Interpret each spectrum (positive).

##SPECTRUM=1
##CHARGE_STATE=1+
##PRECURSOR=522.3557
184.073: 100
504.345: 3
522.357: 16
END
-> The ion is C26H53NO7P+. Likely class: Glycerophospholipids. Confidence 1.00. Eluted at 271 s. Energy setting: 23.
Peak formulas, by exact mass: m/z 184.073 C5H15NO4P+; m/z 522.357 C26H53NO7P+ precursor

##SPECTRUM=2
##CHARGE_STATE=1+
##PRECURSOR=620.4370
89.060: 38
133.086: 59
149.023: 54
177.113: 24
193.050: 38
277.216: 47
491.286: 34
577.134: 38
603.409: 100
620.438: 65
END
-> Likely formula C32H58O10 ([M+NH4]+, ion C32H62NO10+). Likely class: Benzene and substituted derivatives. Confidence 0.94. Eluted at 223 s. Energy setting: 23.
Chance of each structure for C32H58O10 [M+NH4]+: Igepal CA, CC(C)(C)CC(C)(C)c1ccc(OCCOCCOCCOCCOCCOCCOCCOCCOCCO)cc1, p=0.49; CCCCCCCCc1ccc(OCCOCCOCCOCCOCCOCCOCCOCCOCCO)cc1, p=0.13; none of these, p=0.38
Peak formulas, by exact mass: m/z 89.060 C4H9O2+; m/z 133.086 C6H13O3+; m/z 149.023 C8H5O3+; m/z 177.113 C8H17O4+; m/z 193.050 C10H9O4+; m/z 277.216 C18H29O2+; m/z 491.286 C24H43O10+ (loss of C8H19N); m/z 603.409 C32H59O10+ (loss of NH3); m/z 620.438 C32H62NO10+ precursor

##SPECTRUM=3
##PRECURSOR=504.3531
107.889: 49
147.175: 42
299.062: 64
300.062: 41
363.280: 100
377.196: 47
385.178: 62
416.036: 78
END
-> No annotation. Eluted at 246 s. Energy setting: 23.

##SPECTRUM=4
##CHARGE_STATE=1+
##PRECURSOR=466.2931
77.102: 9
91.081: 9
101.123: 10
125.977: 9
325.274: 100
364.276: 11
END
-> Fragments are those of a lysophosphatidylethanolamine. Mass fits LPE 17:1, C22H44NO7P, as [M+H]+. Eluted at 252 s. Energy setting: 23.
Peak formulas, by exact mass: m/z 325.274 C20H37O3+ (loss of C2H8NO4P)

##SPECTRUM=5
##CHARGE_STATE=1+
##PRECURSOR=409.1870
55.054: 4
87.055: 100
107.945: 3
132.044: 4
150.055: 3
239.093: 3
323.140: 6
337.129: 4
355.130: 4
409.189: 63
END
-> Likely formula C22H24N4O4 ([M+H]+, ion C22H25N4O4+). Confidence 0.85. Eluted at 301 s. Energy setting: 23.
Peak formulas, by exact mass: m/z 55.054 C4H7+; m/z 87.055 C3H7N2O+; m/z 132.044 C8H6NO+; m/z 323.140 C19H19N2O3+ (loss of C3H6N2O); m/z 337.129 C18H17N4O3+ (loss of C4H8O); m/z 409.189 C22H25N4O4+ precursor

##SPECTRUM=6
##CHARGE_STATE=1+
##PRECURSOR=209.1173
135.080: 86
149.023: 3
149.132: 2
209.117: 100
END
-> The ion is C12H17O3+. Confidence 0.98. Eluted at 334 s. Energy setting: 23.
Peak formulas, by exact mass: m/z 135.080 C9H11O+ (loss of C3H6O2); m/z 209.117 C12H17O3+ precursor

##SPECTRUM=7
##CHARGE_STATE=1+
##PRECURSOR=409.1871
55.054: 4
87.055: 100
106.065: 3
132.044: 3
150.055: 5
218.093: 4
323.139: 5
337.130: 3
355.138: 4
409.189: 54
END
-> Likely formula C22H24N4O4 ([M+H]+, ion C22H25N4O4+). Confidence 0.86. Eluted at 265 s. Energy setting: 23.
Peak formulas, by exact mass: m/z 87.055 C3H7N2O+; m/z 150.055 C8H8NO2+; m/z 323.139 C19H19N2O3+ (loss of C3H6N2O); m/z 409.189 C22H25N4O4+ precursor

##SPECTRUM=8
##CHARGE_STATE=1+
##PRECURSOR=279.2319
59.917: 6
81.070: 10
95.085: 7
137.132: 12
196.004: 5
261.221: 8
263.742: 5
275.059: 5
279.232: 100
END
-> The ion is C18H31O2+. Confidence 0.95. Eluted at 231 s. Energy setting: 23.
Peak formulas, by exact mass: m/z 81.070 C6H9+ (loss of C12H22O2); m/z 95.085 C7H11+ (loss of C11H20O2); m/z 137.132 C10H17+ (loss of C8H14O2); m/z 261.221 C18H29O+ (loss of H2O); m/z 279.232 C18H31O2+ precursor

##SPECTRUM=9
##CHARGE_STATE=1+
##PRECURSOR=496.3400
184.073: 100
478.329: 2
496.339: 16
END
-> The ion is C24H51NO7P+. Likely class: Glycerophospholipids. Confidence 1.00. Eluted at 260 s. Energy setting: 23.
Peak formulas, by exact mass: m/z 184.073 C5H15NO4P+; m/z 496.339 C24H51NO7P+ precursor

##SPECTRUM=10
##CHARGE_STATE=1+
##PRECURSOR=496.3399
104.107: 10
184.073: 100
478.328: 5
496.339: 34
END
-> The ion is C24H51NO7P+. Likely class: Glycerophospholipids. Confidence 0.99. Eluted at 271 s. Energy setting: 23.
Peak formulas, by exact mass: m/z 104.107 C5H14NO+; m/z 184.073 C5H15NO4P+; m/z 478.328 C24H49NO6P+ (loss of H2O); m/z 496.339 C24H51NO7P+ precursor

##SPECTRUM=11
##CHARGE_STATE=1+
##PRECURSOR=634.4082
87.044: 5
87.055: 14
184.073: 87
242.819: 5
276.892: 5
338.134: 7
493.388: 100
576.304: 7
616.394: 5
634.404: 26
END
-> The ion is C32H61NO9P+. Likely class: Glycerophospholipids. Confidence 0.98. Eluted at 303 s. Energy setting: 23.
Peak formulas, by exact mass: m/z 87.044 C4H7O2+; m/z 184.073 C5H15NO4P+; m/z 493.388 C30H53O5+ (loss of C2H8NO4P); m/z 634.404 C32H61NO9P+ precursor

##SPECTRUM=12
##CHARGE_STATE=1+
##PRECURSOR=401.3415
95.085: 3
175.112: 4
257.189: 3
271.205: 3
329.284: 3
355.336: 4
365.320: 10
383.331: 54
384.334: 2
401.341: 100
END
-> The ion is C27H45O2+. Likely class: Steroids and steroid derivatives. Confidence 1.00. Eluted at 357 s. Energy setting: 23.
Peak formulas, by exact mass: m/z 95.085 C7H11+; m/z 175.112 C12H15O+; m/z 257.189 C18H25O+ (loss of C9H20O); m/z 271.205 C19H27O+ (loss of C8H18O); m/z 329.284 C23H37O+ (loss of C4H8O); m/z 355.336 C26H43+ (loss of CH2O2); m/z 365.320 C27H41+ (loss of 2 H2O); m/z 383.331 C27H43O+ (loss of H2O); m/z 401.341 C27H45O2+ precursor

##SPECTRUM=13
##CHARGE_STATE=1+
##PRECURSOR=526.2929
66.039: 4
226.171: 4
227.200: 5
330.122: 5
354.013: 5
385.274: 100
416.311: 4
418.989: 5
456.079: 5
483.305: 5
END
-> Fragments are those of a lysophosphatidylethanolamine. Mass fits LPE 22:6, C27H44NO7P, as [M+H]+. Eluted at 243 s. Energy setting: 23.
Peak formulas, by exact mass: m/z 227.200 C14H27O2+; m/z 385.274 C25H37O3+ (loss of C2H8NO4P)

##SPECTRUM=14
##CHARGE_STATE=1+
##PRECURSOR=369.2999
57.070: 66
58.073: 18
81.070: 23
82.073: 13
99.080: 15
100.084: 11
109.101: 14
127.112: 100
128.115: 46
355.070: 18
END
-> The ion is C22H41O4+. Likely class: Fatty Acyls. Confidence 0.96. Eluted at 367 s. Energy setting: 23.
Peak formulas, by exact mass: m/z 57.070 C4H9+; m/z 81.070 C6H9+; m/z 99.080 C6H11O+; m/z 109.101 C8H13+; m/z 127.112 C8H15O+

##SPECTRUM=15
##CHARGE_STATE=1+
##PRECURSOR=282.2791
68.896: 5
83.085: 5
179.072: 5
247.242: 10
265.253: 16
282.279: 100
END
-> The ion is C18H36NO+. Likely class: Fatty Acyls. Confidence 1.00. Eluted at 331 s. Energy setting: 23.
Peak formulas, by exact mass: m/z 83.085 C6H11+ (loss of C12H25NO); m/z 247.242 C18H31+ (loss of H2O + NH3); m/z 265.253 C18H33O+ (loss of NH3); m/z 282.279 C18H36NO+ precursor

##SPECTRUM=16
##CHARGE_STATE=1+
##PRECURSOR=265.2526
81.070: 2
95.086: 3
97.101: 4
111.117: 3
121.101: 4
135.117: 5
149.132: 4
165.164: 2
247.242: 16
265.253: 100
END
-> The ion is C18H33O+. Likely class: Fatty Acyls. Confidence 1.00. Eluted at 324 s. Energy setting: 23.
Peak formulas, by exact mass: m/z 81.070 C6H9+ (loss of C12H24O); m/z 95.086 C7H11+ (loss of C11H22O); m/z 97.101 C7H13+ (loss of C11H20O); m/z 111.117 C8H15+ (loss of C10H18O); m/z 121.101 C9H13+ (loss of C9H20O); m/z 135.117 C10H15+ (loss of C8H18O); m/z 149.132 C11H17+ (loss of C7H16O); m/z 165.164 C12H21+ (loss of C6H12O); m/z 247.242 C18H31+ (loss of H2O); m/z 265.253 C18H33O+ precursor

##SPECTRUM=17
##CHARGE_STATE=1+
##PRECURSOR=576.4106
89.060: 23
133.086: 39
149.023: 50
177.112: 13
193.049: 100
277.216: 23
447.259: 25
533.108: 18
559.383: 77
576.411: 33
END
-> Likely formula C30H54O9 ([M+NH4]+, ion C30H58NO9+). Likely class: Benzene and substituted derivatives. Confidence 0.97. Eluted at 217 s. Energy setting: 23.
Chance of each structure for C30H54O9 [M+NH4]+: Anapoe-X-114, CC(C)(C)CC(C)(C)c1ccc(OCCOCCOCCOCCOCCOCCOCCOCCO)cc1, p=0.48; CCCCCCCCc1ccc(OCCOCCOCCOCCOCCOCCOCCOCCO)cc1, p=0.04; none of these, p=0.48
Peak formulas, by exact mass: m/z 89.060 C4H9O2+; m/z 133.086 C6H13O3+; m/z 149.023 C8H5O3+; m/z 177.112 C8H17O4+; m/z 193.049 C10H9O4+; m/z 277.216 C18H29O2+; m/z 447.259 C22H39O9+ (loss of C8H19N); m/z 559.383 C30H55O9+ (loss of NH3); m/z 576.411 C30H58NO9+ precursor

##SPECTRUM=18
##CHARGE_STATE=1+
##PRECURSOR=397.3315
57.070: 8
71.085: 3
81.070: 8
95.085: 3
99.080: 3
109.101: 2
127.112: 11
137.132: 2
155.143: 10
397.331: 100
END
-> The ion is C24H45O4+. Likely class: Fatty Acyls. Confidence 0.99. Eluted at 375 s. Energy setting: 23.
Peak formulas, by exact mass: m/z 57.070 C4H9+; m/z 71.085 C5H11+; m/z 81.070 C6H9+; m/z 95.085 C7H11+; m/z 99.080 C6H11O+; m/z 109.101 C8H13+; m/z 127.112 C8H15O+; m/z 137.132 C10H17+; m/z 155.143 C10H19O+; m/z 397.331 C24H45O4+ precursor

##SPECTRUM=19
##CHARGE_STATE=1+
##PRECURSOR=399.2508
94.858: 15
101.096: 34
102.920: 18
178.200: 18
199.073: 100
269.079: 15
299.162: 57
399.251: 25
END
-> Best structure, with high confidence: Tri(butoxyethyl)phosphate, CCCCOCCOP(=O)(OCCOCCCC)OCCOCCCC (C18H39O7P, [M+H]+). Likely class: Organic phosphoric acids and derivatives. Confidence 0.91. Eluted at 216 s. Energy setting: 23.
Chance of each structure for C18H39O7P [M+H]+: Tri(butoxyethyl)phosphate, CCCCOCCOP(=O)(OCCOCCCC)OCCOCCCC, p=0.91; none of these, p=0.09
Peak formulas, by exact mass: m/z 101.096 C6H13O+; m/z 199.073 C6H16O5P+; m/z 299.162 C12H28O6P+ (loss of C6H12O); m/z 399.251 C18H40O7P+ precursor

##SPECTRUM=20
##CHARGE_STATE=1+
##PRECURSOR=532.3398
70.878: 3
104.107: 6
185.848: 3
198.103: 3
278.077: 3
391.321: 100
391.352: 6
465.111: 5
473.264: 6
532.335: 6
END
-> [M+H]+ of LPE 22:3, C27H50NO7P (rule-based lipid annotation). Eluted at 307 s. Energy setting: 23.
Peak formulas, by exact mass: m/z 391.321 C25H43O3+ (loss of C2H8NO4P); m/z 532.335 C27H51NO7P+ precursor

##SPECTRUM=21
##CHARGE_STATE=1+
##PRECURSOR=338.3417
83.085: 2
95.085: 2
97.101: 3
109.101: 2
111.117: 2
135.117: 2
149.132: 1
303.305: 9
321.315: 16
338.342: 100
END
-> The ion is C22H44NO+. Likely class: Fatty Acyls. Confidence 1.00. Eluted at 356 s. Energy setting: 23.
Peak formulas, by exact mass: m/z 83.085 C6H11+; m/z 95.085 C7H11+; m/z 97.101 C7H13+; m/z 109.101 C8H13+; m/z 111.117 C8H15+; m/z 135.117 C10H15+; m/z 149.132 C11H17+ (loss of C11H27NO); m/z 303.305 C22H39+ (loss of H2O + NH3); m/z 321.315 C22H41O+ (loss of NH3); m/z 338.342 C22H44NO+ precursor

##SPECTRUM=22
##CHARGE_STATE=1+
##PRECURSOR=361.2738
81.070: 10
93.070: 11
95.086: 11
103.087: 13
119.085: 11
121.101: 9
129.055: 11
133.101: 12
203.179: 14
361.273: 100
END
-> The ion is C23H37O3+. Confidence 1.00. Eluted at 245 s. Energy setting: 23.
Peak formulas, by exact mass: m/z 81.070 C6H9+; m/z 93.070 C7H9+; m/z 95.086 C7H11+; m/z 119.085 C9H11+; m/z 121.101 C9H13+; m/z 129.055 C6H9O3+; m/z 133.101 C10H13+; m/z 203.179 C15H23+ (loss of C8H14O3); m/z 361.273 C23H37O3+ precursor

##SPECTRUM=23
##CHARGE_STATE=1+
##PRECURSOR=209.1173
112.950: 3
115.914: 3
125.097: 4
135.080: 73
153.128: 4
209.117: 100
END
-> The ion is C12H17O3+. Confidence 0.98. Eluted at 237 s. Energy setting: 23.
Peak formulas, by exact mass: m/z 125.097 C8H13O+ (loss of C4H4O2); m/z 135.080 C9H11O+ (loss of C3H6O2); m/z 153.128 C10H17O+ (loss of C2O2); m/z 209.117 C12H17O3+ precursor

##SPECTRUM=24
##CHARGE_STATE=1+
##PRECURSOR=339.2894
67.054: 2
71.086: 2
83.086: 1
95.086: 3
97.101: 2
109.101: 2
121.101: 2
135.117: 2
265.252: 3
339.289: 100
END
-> The ion is C21H39O3+. Likely class: Glycerolipids. Confidence 1.00. Eluted at 285 s. Energy setting: 23.
Peak formulas, by exact mass: m/z 67.054 C5H7+; m/z 71.086 C5H11+; m/z 83.086 C6H11+; m/z 95.086 C7H11+; m/z 97.101 C7H13+; m/z 109.101 C8H13+; m/z 121.101 C9H13+; m/z 135.117 C10H15+; m/z 265.252 C18H33O+ (loss of C3H6O2); m/z 339.289 C21H39O3+ precursor

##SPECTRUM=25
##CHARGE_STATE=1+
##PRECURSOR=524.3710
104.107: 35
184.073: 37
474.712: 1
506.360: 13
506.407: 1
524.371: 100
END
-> Level 3: LPC 18:0 | C26H54NO7P | [M+H]+. Eluted at 317 s. Energy setting: 23.
Peak formulas, by exact mass: m/z 104.107 C5H14NO+; m/z 184.073 C5H15NO4P+; m/z 506.360 C26H53NO6P+ (loss of H2O); m/z 524.371 C26H55NO7P+ precursor

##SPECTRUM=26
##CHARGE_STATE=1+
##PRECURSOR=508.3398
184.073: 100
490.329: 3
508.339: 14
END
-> The ion is C25H51NO7P+. Likely class: Glycerophospholipids. Confidence 0.97. Eluted at 249 s. Energy setting: 23.
Peak formulas, by exact mass: m/z 184.073 C5H15NO4P+; m/z 508.339 C25H51NO7P+ precursor

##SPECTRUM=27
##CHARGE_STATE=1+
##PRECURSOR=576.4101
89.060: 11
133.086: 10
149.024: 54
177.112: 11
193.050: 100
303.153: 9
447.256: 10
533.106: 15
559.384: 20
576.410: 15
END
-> Likely formula C30H54O9 ([M+NH4]+, ion C30H58NO9+). Likely class: Benzene and substituted derivatives. Confidence 0.98. Eluted at 239 s. Energy setting: 23.
Chance of each structure for C30H54O9 [M+NH4]+: Anapoe-X-114, CC(C)(C)CC(C)(C)c1ccc(OCCOCCOCCOCCOCCOCCOCCOCCO)cc1, p=0.48; CCCCCCCCc1ccc(OCCOCCOCCOCCOCCOCCOCCOCCO)cc1, p=0.04; none of these, p=0.48
Peak formulas, by exact mass: m/z 89.060 C4H9O2+; m/z 133.086 C6H13O3+; m/z 149.024 C8H5O3+; m/z 177.112 C8H17O4+; m/z 193.050 C10H9O4+; m/z 559.384 C30H55O9+ (loss of NH3); m/z 576.410 C30H58NO9+ precursor

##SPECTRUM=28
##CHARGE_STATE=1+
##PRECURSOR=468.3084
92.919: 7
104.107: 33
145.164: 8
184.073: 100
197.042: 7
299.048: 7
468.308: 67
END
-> Level 3: LPC 14:0 | C22H46NO7P | [M+H]+. Eluted at 216 s. Energy setting: 23.
Peak formulas, by exact mass: m/z 104.107 C5H14NO+; m/z 184.073 C5H15NO4P+; m/z 468.308 C22H47NO7P+ precursor

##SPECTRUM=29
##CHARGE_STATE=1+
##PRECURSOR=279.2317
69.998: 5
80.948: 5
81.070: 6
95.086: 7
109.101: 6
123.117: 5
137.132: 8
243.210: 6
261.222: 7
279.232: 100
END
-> The ion is C18H31O2+. Confidence 1.00. Eluted at 220 s. Energy setting: 23.
Peak formulas, by exact mass: m/z 81.070 C6H9+ (loss of C12H22O2); m/z 95.086 C7H11+ (loss of C11H20O2); m/z 109.101 C8H13+ (loss of C10H18O2); m/z 123.117 C9H15+ (loss of C9H16O2); m/z 137.132 C10H17+ (loss of C8H14O2); m/z 243.210 C18H27+ (loss of 2 H2O); m/z 261.222 C18H29O+ (loss of H2O); m/z 279.232 C18H31O2+ precursor

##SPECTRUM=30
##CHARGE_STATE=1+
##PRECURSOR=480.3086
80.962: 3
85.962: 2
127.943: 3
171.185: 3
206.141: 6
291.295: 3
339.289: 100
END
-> Lipid: LPE 18:1 (C23H46NO7P, [M+H]+). Double-bond position and branching are not determined. Eluted at 274 s. Energy setting: 23.
Peak formulas, by exact mass: m/z 339.289 C21H39O3+ (loss of C2H8NO4P)

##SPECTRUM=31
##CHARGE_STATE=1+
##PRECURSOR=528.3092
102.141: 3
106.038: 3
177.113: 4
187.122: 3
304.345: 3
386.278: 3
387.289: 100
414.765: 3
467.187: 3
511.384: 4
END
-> Lipid: LPE 22:5 (C27H46NO7P, [M+H]+). Eluted at 261 s. Energy setting: 23.
Peak formulas, by exact mass: m/z 387.289 C25H39O3+ (loss of C2H8NO4P)

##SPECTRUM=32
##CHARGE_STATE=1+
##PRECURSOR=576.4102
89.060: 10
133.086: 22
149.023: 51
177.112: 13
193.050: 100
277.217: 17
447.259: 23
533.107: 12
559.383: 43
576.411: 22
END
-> Likely formula C30H54O9 ([M+NH4]+, ion C30H58NO9+). Likely class: Benzene and substituted derivatives. Confidence 0.98. Eluted at 228 s. Energy setting: 23.
Chance of each structure for C30H54O9 [M+NH4]+: Anapoe-X-114, CC(C)(C)CC(C)(C)c1ccc(OCCOCCOCCOCCOCCOCCOCCOCCO)cc1, p=0.48; CCCCCCCCc1ccc(OCCOCCOCCOCCOCCOCCOCCOCCO)cc1, p=0.04; none of these, p=0.48
Peak formulas, by exact mass: m/z 89.060 C4H9O2+; m/z 133.086 C6H13O3+; m/z 149.023 C8H5O3+; m/z 177.112 C8H17O4+; m/z 193.050 C10H9O4+; m/z 277.217 C18H29O2+; m/z 447.259 C22H39O9+ (loss of C8H19N); m/z 559.383 C30H55O9+ (loss of NH3); m/z 576.411 C30H58NO9+ precursor

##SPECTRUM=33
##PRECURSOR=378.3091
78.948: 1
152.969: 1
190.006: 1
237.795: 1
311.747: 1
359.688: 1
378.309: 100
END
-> Unassigned. Eluted at 325 s. Energy setting: 23.

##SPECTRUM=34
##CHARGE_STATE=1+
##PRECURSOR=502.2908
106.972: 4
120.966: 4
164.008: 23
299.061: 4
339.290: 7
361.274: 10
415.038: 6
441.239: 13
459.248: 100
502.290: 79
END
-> [M+Na]+ of LPE 18:1, C23H46NO7P; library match, given at the level the spectrum supports. Compound class: lysophosphatidylethanolamine. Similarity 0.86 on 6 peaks. Eluted at 288 s. Energy setting: 23.
Peak formulas, by exact mass: m/z 164.008 C2H8NNaO4P+; m/z 339.290 C21H39O3+ (loss of C2H7NNaO4P); m/z 441.239 C21H39NaO6P+ (loss of C2H7NO); m/z 459.248 C21H41NaO7P+ (loss of C2H5N); m/z 502.290 C23H46NNaO7P+ precursor

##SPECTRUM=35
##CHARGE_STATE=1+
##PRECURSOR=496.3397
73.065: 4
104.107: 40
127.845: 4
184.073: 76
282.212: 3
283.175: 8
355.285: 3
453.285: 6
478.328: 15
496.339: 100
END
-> lysophosphatidylcholine; LPC 16:0; C24H50NO7P; [M+H]+. Eluted at 292 s. Energy setting: 23.
Peak formulas, by exact mass: m/z 73.065 C4H9O+; m/z 104.107 C5H14NO+; m/z 184.073 C5H15NO4P+; m/z 355.285 C21H39O4+ (loss of C3H12NO3P); m/z 478.328 C24H49NO6P+ (loss of H2O); m/z 496.339 C24H51NO7P+ precursor

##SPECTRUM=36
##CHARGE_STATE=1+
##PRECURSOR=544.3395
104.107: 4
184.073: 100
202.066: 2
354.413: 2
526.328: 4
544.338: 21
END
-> Lipid: LPC 20:4 (C28H50NO7P, [M+H]+). Eluted at 263 s. Energy setting: 23.
Peak formulas, by exact mass: m/z 104.107 C5H14NO+; m/z 184.073 C5H15NO4P+; m/z 526.328 C28H49NO6P+ (loss of H2O); m/z 544.338 C28H51NO7P+ precursor

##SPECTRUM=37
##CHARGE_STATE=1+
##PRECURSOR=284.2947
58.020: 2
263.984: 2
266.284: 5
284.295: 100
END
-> The ion is C18H38NO+. Confidence 1.00. Eluted at 238 s. Energy setting: 23.
Peak formulas, by exact mass: m/z 266.284 C18H36N+ (loss of H2O); m/z 284.295 C18H38NO+ precursor

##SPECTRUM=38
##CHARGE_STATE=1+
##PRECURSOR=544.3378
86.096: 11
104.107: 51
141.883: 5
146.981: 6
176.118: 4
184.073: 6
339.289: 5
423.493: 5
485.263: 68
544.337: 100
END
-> LPC 18:1, C26H52NO7P, [M+Na]+ (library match). (lysophosphatidylcholine). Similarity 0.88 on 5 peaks. Eluted at 290 s. Energy setting: 23.
Peak formulas, by exact mass: m/z 86.096 C5H12N+; m/z 104.107 C5H14NO+; m/z 146.981 C2H5NaO4P+; m/z 339.289 C21H39O3+; m/z 485.263 C23H43NaO7P+ (loss of C3H9N); m/z 544.337 C26H52NNaO7P+ precursor

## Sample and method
Organism: Homo sapiens
Acquired on: Thermo Orbitrap Exploris 240
Strain: HFF-hTERT fibroblasts
Time: 48 hours post infection
Treatment: HCMV infection (TB40/E-GFP)
Material: cultured fibroblast cells
This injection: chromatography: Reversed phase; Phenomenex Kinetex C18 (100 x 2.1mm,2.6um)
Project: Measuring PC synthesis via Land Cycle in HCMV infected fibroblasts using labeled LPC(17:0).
